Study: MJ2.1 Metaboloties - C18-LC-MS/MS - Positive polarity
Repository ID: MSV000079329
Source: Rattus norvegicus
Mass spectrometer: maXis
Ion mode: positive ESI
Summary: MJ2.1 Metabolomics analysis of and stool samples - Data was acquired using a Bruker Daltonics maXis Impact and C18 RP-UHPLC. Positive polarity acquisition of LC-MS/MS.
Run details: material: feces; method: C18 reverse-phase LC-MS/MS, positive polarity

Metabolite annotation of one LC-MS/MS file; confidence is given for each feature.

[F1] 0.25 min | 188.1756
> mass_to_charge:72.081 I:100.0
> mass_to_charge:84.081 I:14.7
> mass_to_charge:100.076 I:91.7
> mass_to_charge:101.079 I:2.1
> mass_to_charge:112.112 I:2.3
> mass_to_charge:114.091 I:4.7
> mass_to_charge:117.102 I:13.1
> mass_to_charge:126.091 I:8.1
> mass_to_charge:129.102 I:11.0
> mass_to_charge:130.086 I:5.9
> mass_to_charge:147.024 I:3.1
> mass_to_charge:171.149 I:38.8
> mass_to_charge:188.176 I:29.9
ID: Level 2: N1-Acetylspermidine | C9H21N3O | [M+H]+ | CC(=O)NCCCNCCCCN.
Fragment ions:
  72.081 = C4H10N+
  84.081 = C5H10N+
  100.076 = C5H10NO+
  112.112 = C7H14N+
  114.091 = C6H12NO+
  117.102 = C5H13N2O+
  129.102 = C6H13N2O+
  171.149 = C9H19N2O+
  188.176 = C9H22N3O+ precursor

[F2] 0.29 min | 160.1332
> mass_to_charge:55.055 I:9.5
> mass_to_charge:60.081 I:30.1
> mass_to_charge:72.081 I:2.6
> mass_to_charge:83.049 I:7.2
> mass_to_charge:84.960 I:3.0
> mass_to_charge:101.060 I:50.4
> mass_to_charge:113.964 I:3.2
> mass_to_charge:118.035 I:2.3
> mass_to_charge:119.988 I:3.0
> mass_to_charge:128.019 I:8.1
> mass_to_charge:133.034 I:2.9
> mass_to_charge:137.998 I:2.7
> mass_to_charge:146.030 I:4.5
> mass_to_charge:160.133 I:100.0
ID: The ion is C8H18NO2+. Confidence 1.00.
Fragment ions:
  55.055 = C4H7+
  60.081 = C3H10N+
  72.081 = C4H10N+
  83.049 = C5H7O+
  101.060 = C5H9O2+
  160.133 = C8H18NO2+ precursor

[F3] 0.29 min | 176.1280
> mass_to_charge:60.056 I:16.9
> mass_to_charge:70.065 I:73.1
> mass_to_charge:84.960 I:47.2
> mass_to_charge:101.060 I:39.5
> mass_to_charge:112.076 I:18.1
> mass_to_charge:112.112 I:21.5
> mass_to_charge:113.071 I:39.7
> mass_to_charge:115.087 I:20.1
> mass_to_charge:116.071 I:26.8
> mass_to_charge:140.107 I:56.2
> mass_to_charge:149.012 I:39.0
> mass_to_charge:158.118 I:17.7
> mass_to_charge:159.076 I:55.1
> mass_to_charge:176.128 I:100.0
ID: C8H18NO3+; most likely C8H17NO3 as [M+H]+. No structure assigned. Confidence 0.96.
Fragment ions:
  70.065 = C4H8N+
  101.060 = C5H9O2+
  112.076 = C6H10NO+
  112.112 = C7H14N+
  116.071 = C5H10NO2+
  140.107 = C8H14NO+
  158.118 = C8H16NO2+
  176.128 = C8H18NO3+ precursor
Possible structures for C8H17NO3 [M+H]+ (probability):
  5-(2-hydroxypropylamino)pentanoic acid, CC(O)CNCCCCC(=O)O 0.24
  5-(3-hydroxypropylamino)pentanoic acid, O=C(O)CCCCNCCCO 0.04
  other 0.72

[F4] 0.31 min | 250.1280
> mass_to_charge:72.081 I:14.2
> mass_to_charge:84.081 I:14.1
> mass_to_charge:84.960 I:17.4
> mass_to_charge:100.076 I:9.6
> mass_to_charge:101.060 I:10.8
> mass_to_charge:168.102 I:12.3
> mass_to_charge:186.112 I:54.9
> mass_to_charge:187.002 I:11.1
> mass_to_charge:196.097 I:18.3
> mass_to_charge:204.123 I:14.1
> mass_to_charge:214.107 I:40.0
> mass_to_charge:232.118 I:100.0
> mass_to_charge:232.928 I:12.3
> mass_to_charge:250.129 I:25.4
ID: C10H20NO6+; most likely C10H19NO6 as [M+H]+. No structure assigned. Confidence 0.90.
Fragment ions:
  72.081 = C4H10N+
  84.081 = C5H10N+
  100.076 = C5H10NO+
  101.060 = C5H9O2+
  168.102 = C9H14NO2+
  186.112 = C9H16NO3+
  196.097 = C10H14NO3+
  204.123 = C9H18NO4+
  214.107 = C10H16NO4+
  232.118 = C10H18NO5+
  250.129 = C10H20NO6+ precursor
Possible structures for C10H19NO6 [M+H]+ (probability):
  CC(C)C(NCC1(O)OCC(O)C1O)C(=O)O (in silico) 0.12
  CC(C)C(NCC(=O)C(O)C(O)CO)C(=O)O 0.08
  other 0.80

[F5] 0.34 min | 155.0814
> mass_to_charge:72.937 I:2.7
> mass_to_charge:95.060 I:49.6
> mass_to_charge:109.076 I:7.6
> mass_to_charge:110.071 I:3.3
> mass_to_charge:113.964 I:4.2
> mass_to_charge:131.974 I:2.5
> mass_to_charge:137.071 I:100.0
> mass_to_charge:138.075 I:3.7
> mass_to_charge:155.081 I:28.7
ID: C7H11N2O2+; most likely C7H10N2O2 as [M+H]+. No structure assigned. Confidence 0.99.
Fragment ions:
  95.060 = C5H7N2+
  109.076 = C6H9N2+
  137.071 = C7H9N2O+
  155.081 = C7H11N2O2+ precursor

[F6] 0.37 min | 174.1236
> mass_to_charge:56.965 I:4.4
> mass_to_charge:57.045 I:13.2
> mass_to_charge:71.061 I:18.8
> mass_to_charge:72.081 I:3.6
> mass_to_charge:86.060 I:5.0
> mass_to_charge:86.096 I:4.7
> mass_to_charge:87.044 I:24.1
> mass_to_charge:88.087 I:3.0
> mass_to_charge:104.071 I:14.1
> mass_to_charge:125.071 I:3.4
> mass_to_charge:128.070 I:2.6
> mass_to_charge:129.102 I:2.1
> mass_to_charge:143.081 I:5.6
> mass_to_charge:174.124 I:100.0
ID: C7H16N3O2+; most likely C7H15N3O2 as [M+H]+. No structure assigned. Confidence 0.92.
Fragment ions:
  57.045 = C2H5N2+
  71.061 = C3H7N2+
  72.081 = C4H10N+
  86.060 = C4H8NO+
  86.096 = C5H12N+
  87.044 = C4H7O2+
  88.087 = C3H10N3+
  104.071 = C4H10NO2+
  125.071 = C6H9N2O+
  128.070 = C6H10NO2+
  129.102 = C6H13N2O+
  143.081 = C6H11N2O2+
  174.124 = C7H16N3O2+ precursor
Possible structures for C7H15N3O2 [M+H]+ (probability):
  CN=C(NC)NCCCC(=O)O (in silico) 0.22
  other 0.78

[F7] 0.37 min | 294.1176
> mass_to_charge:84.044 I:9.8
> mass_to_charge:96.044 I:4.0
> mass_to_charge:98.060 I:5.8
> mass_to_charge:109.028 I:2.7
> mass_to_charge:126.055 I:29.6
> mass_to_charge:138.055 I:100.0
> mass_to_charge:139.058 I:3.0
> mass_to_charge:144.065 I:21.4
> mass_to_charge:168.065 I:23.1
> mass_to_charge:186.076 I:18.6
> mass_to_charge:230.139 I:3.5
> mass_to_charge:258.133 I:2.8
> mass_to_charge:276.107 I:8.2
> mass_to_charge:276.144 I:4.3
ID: [M+H]+ of N-Acetylmuramic Acid (C11H19NO8); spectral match. CC(=O)NC1C(O)OC(CO)C(O)C1OC(C)C(=O)O No standard was run, so an isomer is possible.
Fragment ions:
  84.044 = C4H6NO+
  96.044 = C5H6NO+
  98.060 = C5H8NO+
  109.028 = C6H5O2+
  126.055 = C6H8NO2+
  138.055 = C7H8NO2+
  144.065 = C6H10NO3+
  168.065 = C8H10NO3+
  186.076 = C8H12NO4+
  276.107 = C11H18NO7+

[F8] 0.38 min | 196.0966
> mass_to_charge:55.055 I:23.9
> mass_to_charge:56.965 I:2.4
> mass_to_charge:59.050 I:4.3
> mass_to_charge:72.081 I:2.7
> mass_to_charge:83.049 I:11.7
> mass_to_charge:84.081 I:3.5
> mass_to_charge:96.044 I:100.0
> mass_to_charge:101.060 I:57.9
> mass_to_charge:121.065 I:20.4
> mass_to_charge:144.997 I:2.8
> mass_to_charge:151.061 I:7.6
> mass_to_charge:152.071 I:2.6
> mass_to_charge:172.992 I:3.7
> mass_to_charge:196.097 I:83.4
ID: The ion is C10H14NO3+. Confidence 0.99.
Fragment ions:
  55.055 = C4H7+
  59.050 = C3H7O+
  83.049 = C5H7O+
  96.044 = C5H6NO+
  101.060 = C5H9O2+
  121.065 = C8H9O+
  196.097 = C10H14NO3+ precursor
Possible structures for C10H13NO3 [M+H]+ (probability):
  5-(4-oxo-1-pyridinyl)pentanoic acid, O=C(O)CCCCn1ccc(=O)cc1 0.14
  O=C([O-])CCCC[n+]1cccc(O)c1 (in silico) 0.03
  other 0.83

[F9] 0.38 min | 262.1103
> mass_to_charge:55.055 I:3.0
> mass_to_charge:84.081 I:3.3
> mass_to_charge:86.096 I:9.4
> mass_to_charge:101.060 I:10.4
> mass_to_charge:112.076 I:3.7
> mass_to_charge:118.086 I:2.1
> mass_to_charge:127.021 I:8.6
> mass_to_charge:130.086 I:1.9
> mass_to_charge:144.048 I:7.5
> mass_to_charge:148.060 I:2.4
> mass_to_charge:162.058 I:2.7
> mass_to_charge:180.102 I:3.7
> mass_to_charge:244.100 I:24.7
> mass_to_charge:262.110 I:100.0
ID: C11H20NO4S+ fits the precursor and fragments; [M+H]+ of C11H19NO4S. Structure not assigned.
Fragment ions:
  55.055 = C4H7+
  84.081 = C5H10N+
  86.096 = C5H12N+
  101.060 = C5H9O2+
  112.076 = C6H10NO+
  118.086 = C5H12NO2+
  127.021 = C6H7OS+
  130.086 = C6H12NO2+
  144.048 = C6H10NOS+
  148.060 = C5H10NO4+
  162.058 = C6H12NO2S+
  180.102 = C10H14NO2+
  244.100 = C11H18NO3S+
  262.110 = C11H20NO4S+ precursor

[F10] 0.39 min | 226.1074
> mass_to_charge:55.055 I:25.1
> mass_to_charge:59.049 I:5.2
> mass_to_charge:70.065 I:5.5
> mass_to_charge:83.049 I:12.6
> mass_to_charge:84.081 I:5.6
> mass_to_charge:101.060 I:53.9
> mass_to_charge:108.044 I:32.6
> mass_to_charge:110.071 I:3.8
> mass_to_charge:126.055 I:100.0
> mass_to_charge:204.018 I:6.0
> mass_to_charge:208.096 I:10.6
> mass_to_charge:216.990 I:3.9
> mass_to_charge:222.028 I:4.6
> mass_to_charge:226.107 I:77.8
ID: C11H16NO4+; most likely C11H15NO4 as [M+H]+. No structure assigned. Confidence 0.76.
Fragment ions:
  55.055 = C4H7+
  59.049 = C3H7O+
  70.065 = C4H8N+
  83.049 = C5H7O+
  84.081 = C5H10N+
  101.060 = C5H9O2+
  108.044 = C6H6NO+
  126.055 = C6H8NO2+
  208.096 = C11H14NO3+
  226.107 = C11H16NO4+ precursor
Possible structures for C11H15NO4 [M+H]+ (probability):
  5-(3-hydroxy-2-methyl-4-oxo-1-pyridinyl)pentanoic acid, Cc1c(O)c(=O)ccn1CCCCC(=O)O 0.24
  other 0.76

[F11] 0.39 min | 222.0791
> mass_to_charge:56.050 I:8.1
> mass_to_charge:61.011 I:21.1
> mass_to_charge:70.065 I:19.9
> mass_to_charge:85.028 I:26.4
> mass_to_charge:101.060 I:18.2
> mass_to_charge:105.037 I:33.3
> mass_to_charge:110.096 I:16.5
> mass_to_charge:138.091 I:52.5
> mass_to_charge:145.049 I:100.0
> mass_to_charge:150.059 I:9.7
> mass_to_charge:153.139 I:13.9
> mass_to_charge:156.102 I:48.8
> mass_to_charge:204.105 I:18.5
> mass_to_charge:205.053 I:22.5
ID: C8H16NO4S+; most likely C8H15NO4S as [M+H]+. No structure assigned. Confidence 0.80.
Fragment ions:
  56.050 = C3H6N+
  61.011 = C2H5S+
  70.065 = C4H8N+
  85.028 = C4H5O2+
  101.060 = C5H9O2+
  105.037 = C4H9OS+
  110.096 = C7H12N+
  138.091 = C8H12NO+
  145.049 = C6H9O4+
  150.059 = C5H12NO2S+
  156.102 = C8H14NO2+
  205.053 = C8H13O4S+

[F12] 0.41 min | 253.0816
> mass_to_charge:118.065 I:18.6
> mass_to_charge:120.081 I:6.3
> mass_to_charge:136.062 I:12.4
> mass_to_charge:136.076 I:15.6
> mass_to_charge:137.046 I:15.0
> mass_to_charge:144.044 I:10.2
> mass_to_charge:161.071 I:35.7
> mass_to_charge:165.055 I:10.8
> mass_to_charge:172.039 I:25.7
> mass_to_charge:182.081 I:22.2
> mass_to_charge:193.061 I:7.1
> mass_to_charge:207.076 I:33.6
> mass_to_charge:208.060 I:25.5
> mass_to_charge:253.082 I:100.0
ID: C11H13N2O5+; most likely C11H12N2O5 as [M+H]+. No structure assigned. Confidence 0.87.
Fragment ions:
  118.065 = C8H8N+
  120.081 = C8H10N+
  136.076 = C8H10NO+
  144.044 = C9H6NO+
  161.071 = C9H9N2O+
  165.055 = C9H9O3+
  172.039 = C10H6NO2+
  182.081 = C9H12NO3+
  193.061 = C9H9N2O3+
  207.076 = C10H11N2O3+
  208.060 = C10H10NO4+
  253.082 = C11H13N2O5+ precursor

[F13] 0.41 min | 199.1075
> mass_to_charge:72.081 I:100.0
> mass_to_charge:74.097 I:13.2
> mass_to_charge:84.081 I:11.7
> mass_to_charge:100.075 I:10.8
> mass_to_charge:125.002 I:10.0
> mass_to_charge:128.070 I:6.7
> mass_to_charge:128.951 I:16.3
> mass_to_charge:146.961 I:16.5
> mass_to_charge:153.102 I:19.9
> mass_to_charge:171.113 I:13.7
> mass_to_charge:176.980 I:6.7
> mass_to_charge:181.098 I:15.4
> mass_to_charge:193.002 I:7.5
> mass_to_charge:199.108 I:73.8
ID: The ion is C9H15N2O3+. Confidence 0.99.
Fragment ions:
  72.081 = C4H10N+
  74.097 = C4H12N+
  84.081 = C5H10N+
  100.075 = C5H10NO+
  128.070 = C6H10NO2+
  153.102 = C8H13N2O+
  171.113 = C8H15N2O2+
  181.098 = C9H13N2O2+
  199.108 = C9H15N2O3+ precursor

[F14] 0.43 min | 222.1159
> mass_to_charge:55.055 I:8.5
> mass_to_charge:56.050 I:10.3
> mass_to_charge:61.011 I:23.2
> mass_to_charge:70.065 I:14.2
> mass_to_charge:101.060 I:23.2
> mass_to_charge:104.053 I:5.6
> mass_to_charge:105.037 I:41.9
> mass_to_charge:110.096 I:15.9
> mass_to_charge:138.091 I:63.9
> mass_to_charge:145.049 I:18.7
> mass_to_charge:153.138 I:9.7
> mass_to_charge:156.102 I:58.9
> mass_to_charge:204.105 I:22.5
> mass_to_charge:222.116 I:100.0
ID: C9H20NO3S+; most likely C9H19NO3S as [M+H]+. No structure assigned. Confidence 0.97.
Fragment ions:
  55.055 = C4H7+
  56.050 = C3H6N+
  61.011 = C2H5S+
  70.065 = C4H8N+
  101.060 = C5H9O2+
  104.053 = C4H10NS+
  105.037 = C4H9OS+
  110.096 = C7H12N+
  138.091 = C8H12NO+
  156.102 = C8H14NO2+
  204.105 = C9H18NO2S+
  222.116 = C9H20NO3S+ precursor

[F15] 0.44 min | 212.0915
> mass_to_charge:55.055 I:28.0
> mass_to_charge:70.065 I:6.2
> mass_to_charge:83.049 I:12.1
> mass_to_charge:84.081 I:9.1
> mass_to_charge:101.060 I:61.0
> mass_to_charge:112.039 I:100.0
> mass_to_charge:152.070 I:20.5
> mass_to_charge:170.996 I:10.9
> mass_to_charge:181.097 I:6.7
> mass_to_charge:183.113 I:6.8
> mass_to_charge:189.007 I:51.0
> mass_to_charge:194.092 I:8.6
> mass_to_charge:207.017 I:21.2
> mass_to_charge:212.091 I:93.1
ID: The ion is C10H14NO4+. Confidence 0.99.
Fragment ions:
  55.055 = C4H7+
  70.065 = C4H8N+
  83.049 = C5H7O+
  84.081 = C5H10N+
  101.060 = C5H9O2+
  112.039 = C5H6NO2+
  152.070 = C8H10NO2+
  212.091 = C10H14NO4+ precursor

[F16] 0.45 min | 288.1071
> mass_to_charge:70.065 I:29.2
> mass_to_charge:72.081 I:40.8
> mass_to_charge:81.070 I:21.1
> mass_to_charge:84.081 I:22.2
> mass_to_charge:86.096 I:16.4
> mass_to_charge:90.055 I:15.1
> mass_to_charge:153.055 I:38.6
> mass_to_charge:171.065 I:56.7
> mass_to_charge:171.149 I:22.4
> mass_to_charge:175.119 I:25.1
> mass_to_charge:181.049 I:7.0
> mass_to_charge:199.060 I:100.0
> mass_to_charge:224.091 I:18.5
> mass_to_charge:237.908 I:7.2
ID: C12H18NO7+; most likely C12H17NO7 as [M+H]+. No structure assigned. Confidence 0.94.
Fragment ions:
  70.065 = C4H8N+
  72.081 = C4H10N+
  81.070 = C6H9+
  84.081 = C5H10N+
  86.096 = C5H12N+
  90.055 = C3H8NO2+
  153.055 = C8H9O3+
  171.065 = C8H11O4+
  181.049 = C9H9O4+
  199.060 = C9H11O5+
  224.091 = C11H14NO4+

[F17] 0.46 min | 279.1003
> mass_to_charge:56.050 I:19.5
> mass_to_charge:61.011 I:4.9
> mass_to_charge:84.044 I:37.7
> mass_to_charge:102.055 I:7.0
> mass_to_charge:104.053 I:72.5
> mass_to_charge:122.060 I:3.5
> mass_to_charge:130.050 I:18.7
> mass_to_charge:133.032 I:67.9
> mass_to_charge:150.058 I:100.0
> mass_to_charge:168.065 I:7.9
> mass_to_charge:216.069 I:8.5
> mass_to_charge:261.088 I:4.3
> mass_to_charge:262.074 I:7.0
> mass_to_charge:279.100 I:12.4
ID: [M+H]+, C10H18N2O5S, CSCCC(NC(=O)CCC(N)C(=O)O)C(=O)O, gamma-Glutamylmethionine [level 2] Isomers are not excluded.
Fragment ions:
  56.050 = C3H6N+
  61.011 = C2H5S+
  84.044 = C4H6NO+
  102.055 = C4H8NO2+
  104.053 = C4H10NS+
  122.060 = C7H8NO+
  130.050 = C5H8NO3+
  133.032 = C5H9O2S+
  150.058 = C5H12NO2S+
  168.065 = C8H10NO3+
  216.069 = C9H14NO3S+
  262.074 = C10H16NO5S+
  279.100 = C10H19N2O5S+ precursor

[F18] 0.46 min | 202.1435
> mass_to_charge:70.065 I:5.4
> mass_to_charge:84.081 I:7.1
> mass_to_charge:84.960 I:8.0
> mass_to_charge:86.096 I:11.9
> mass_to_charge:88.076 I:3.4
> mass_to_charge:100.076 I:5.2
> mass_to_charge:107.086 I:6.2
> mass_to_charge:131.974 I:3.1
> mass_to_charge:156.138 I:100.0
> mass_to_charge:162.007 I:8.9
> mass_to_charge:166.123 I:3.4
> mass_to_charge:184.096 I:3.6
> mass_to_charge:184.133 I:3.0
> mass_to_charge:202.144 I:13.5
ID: C10H20NO3+; most likely C10H19NO3 as [M+H]+. No structure assigned. Confidence 0.95.
Fragment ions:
  70.065 = C4H8N+
  84.081 = C5H10N+
  86.096 = C5H12N+
  100.076 = C5H10NO+
  107.086 = C8H11+
  156.138 = C9H18NO+
  202.144 = C10H20NO3+ precursor
Possible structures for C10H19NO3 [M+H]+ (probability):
  CC(=O)C(C)NC(CC(C)C)C(=O)O (in silico) 0.08
  CCC(C)C(NC(C)C(C)=O)C(=O)O (in silico) 0.07
  other 0.85

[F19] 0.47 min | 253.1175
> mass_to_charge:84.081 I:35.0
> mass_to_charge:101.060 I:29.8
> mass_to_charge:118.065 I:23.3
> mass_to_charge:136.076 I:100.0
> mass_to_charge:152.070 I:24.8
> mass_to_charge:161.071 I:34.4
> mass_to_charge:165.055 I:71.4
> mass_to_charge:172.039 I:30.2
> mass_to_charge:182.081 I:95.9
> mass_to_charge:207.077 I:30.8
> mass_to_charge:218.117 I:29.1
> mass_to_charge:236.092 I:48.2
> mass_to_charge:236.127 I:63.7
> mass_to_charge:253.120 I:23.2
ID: C12H17N2O4+; most likely C12H16N2O4 as [M+H]+. No structure assigned. Confidence 0.84.
Fragment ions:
  84.081 = C5H10N+
  101.060 = C5H9O2+
  118.065 = C8H8N+
  136.076 = C8H10NO+
  152.070 = C8H10NO2+
  161.071 = C9H9N2O+
  165.055 = C9H9O3+
  172.039 = C10H6NO2+
  182.081 = C9H12NO3+
  207.077 = C10H11N2O3+
  236.092 = C12H14NO4+
  253.120 = C12H17N2O4+ precursor
Possible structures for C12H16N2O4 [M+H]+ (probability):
  CC(N)C(=O)NC(Cc1ccc(O)cc1)C(=O)O 0.30
  H-Beta-Ala-Tyr-OH, NCCC(=O)NC(Cc1ccc(O)cc1)C(=O)O 0.09
  CNCC(=O)NC(Cc1ccc(O)cc1)C(=O)O 0.06
  other 0.55

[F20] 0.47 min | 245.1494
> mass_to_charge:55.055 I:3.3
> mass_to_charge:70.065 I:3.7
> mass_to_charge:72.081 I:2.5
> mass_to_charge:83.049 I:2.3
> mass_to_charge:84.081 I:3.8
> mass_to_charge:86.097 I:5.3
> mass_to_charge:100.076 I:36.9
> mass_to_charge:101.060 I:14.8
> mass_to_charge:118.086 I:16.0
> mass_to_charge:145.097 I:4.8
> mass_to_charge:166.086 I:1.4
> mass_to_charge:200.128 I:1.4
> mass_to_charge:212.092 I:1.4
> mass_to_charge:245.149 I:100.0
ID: The ion is C11H21N2O4+. Confidence 0.98.
Fragment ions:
  55.055 = C4H7+
  70.065 = C4H8N+
  72.081 = C4H10N+
  83.049 = C5H7O+
  84.081 = C5H10N+
  86.097 = C5H12N+
  100.076 = C5H10NO+
  101.060 = C5H9O2+
  118.086 = C5H12NO2+
  145.097 = C6H13N2O2+
  245.149 = C11H21N2O4+ precursor
